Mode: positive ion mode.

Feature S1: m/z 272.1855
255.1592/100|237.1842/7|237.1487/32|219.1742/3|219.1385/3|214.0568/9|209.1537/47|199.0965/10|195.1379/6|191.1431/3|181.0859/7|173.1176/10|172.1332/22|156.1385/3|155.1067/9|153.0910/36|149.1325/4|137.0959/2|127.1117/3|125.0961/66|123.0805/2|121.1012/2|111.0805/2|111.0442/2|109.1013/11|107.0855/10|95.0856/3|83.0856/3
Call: The ion is C14H26NO4+. (p = 1.00). Eluted at 489 s.
Peaks:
255.1592: C14H23O4+ (loss of NH3)
237.1487: C14H21O3+ (loss of H2O + NH3)
209.1537: C13H21O2+ (loss of CH5NO2)
199.0965: C10H15O4+ (loss of C4H11N)
195.1379: C12H19O2+ (loss of C2H7NO2)
173.1176: C9H17O3+ (loss of C5H9NO)
172.1332: C9H18NO2+
155.1067: C9H15O2+
153.0910: C9H13O2+
149.1325: C11H17+
125.0961: C8H13O+
109.1013: C8H13+
107.0855: C8H11+

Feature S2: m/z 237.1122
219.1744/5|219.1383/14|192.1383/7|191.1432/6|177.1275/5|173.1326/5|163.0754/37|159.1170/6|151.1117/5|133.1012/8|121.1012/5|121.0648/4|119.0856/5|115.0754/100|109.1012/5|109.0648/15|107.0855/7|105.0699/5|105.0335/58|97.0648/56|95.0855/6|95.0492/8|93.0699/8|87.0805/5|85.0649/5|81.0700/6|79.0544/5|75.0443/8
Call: Ion C13H17O4+, likely [M+H]+ of C13H16O4; structure open. Likely class: Benzene and substituted derivatives. (p = 0.93). Eluted at 489 s.
Peaks:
163.0754: C10H11O2+ (loss of C3H6O2)
159.1170: C12H15+ (loss of CH2O4)
151.1117: C10H15O+ (loss of C3H2O3)
133.1012: C10H13+
121.1012: C9H13+
121.0648: C8H9O+
119.0856: C9H11+
115.0754: C6H11O2+
109.1012: C8H13+
109.0648: C7H9O+
107.0855: C8H11+
105.0699: C8H9+
105.0335: C7H5O+
97.0648: C6H9O+
95.0855: C7H11+
95.0492: C6H7O+
93.0699: C7H9+
87.0805: C5H11O+
85.0649: C5H9O+
81.0700: C6H9+
79.0544: C6H7+
75.0443: C3H7O2+

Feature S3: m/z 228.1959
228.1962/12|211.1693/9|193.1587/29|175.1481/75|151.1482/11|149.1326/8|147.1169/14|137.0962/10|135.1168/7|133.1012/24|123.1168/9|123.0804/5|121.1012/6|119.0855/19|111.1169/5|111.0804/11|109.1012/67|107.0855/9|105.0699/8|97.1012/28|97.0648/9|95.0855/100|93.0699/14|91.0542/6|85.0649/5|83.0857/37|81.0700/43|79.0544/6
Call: The ion is C13H26NO2+. Likely class: Fatty Acyls. (p = 1.00). Eluted at 489 s.
Peaks:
228.1962: C13H26NO2+ precursor
211.1693: C13H23O2+ (loss of NH3)
193.1587: C13H21O+ (loss of H2O + NH3)
175.1481: C13H19+ (loss of 2 H2O + NH3)
151.1482: C11H19+ (loss of C2H7NO2)
149.1326: C11H17+ (loss of C2H9NO2)
147.1169: C11H15+ (loss of C2H11NO2)
135.1168: C10H15+ (loss of C3H11NO2)
133.1012: C10H13+ (loss of C3H13NO2)
123.1168: C9H15+
123.0804: C8H11O+
121.1012: C9H13+
119.0855: C9H11+
111.1169: C8H15+
111.0804: C7H11O+
109.1012: C8H13+
107.0855: C8H11+
105.0699: C8H9+
97.1012: C7H13+
97.0648: C6H9O+
95.0855: C7H11+
93.0699: C7H9+
91.0542: C7H7+
85.0649: C5H9O+
83.0857: C6H11+
81.0700: C6H9+
79.0544: C6H7+

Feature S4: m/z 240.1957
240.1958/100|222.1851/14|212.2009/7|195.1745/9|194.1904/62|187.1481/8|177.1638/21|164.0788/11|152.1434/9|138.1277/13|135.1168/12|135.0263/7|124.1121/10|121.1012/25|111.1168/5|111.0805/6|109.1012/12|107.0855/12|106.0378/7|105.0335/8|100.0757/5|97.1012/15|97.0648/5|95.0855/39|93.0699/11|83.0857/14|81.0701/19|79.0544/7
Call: The ion is C14H26NO2+. (p = 1.00). Eluted at 491 s.
Peaks:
240.1958: C14H26NO2+ precursor
222.1851: C14H24NO+ (loss of H2O)
212.2009: C13H26NO+ (loss of CO)
195.1745: C13H23O+ (loss of CH3NO)
194.1904: C13H24N+ (loss of CH2O2)
187.1481: C14H19+ (loss of 2 H2O + NH3)
177.1638: C13H21+ (loss of CH5NO2)
152.1434: C10H18N+ (loss of C4H8O2)
138.1277: C9H16N+
135.1168: C10H15+
124.1121: C8H14N+
121.1012: C9H13+
111.1168: C8H15+
111.0805: C7H11O+
109.1012: C8H13+
107.0855: C8H11+
105.0335: C7H5O+
100.0757: C5H10NO+
97.1012: C7H13+
97.0648: C6H9O+
95.0855: C7H11+
93.0699: C7H9+
83.0857: C6H11+
81.0701: C6H9+
79.0544: C6H7+

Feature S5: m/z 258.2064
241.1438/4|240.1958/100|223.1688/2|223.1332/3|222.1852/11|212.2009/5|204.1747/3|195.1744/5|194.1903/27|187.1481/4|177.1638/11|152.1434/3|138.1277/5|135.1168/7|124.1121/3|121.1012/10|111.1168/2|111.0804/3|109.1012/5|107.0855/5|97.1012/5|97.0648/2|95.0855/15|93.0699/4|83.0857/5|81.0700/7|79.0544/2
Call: Ion C14H28NO3+, likely [M+H]+ of C14H27NO3; structure open. Likely class: Fatty Acyls. (p = 1.00). Eluted at 492 s.
Structure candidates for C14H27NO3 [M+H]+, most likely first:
12% 14-amino-14-oxotetradecanoic acid, NC(=O)CCCCCCCCCCCCC(=O)O (in silico)
6% 14-amino-7-oxotetradecanoic acid, NCCCCCCCC(=O)CCCCCC(=O)O
82% none of these
Peaks:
240.1958: C14H26NO2+ (loss of H2O)
222.1852: C14H24NO+ (loss of 2 H2O)
212.2009: C13H26NO+ (loss of CH2O2)
195.1744: C13H23O+ (loss of CH5NO2)
194.1903: C13H24N+ (loss of CH2O2 + H2O)
177.1638: C13H21+ (loss of CH7NO3)
138.1277: C9H16N+
135.1168: C10H15+
121.1012: C9H13+
109.1012: C8H13+
107.0855: C8H11+
97.1012: C7H13+
95.0855: C7H11+
83.0857: C6H11+
81.0700: C6H9+

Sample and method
Source given for the study: environmental samples
Acquired on: Q Exactive
Study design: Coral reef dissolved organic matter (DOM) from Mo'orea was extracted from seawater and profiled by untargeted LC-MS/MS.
Material: seawater DOM (PPL extract)
Setting: coral reef, Mo'orea
Method: Q Exactive LC-MS/MS, PPL extract
Project: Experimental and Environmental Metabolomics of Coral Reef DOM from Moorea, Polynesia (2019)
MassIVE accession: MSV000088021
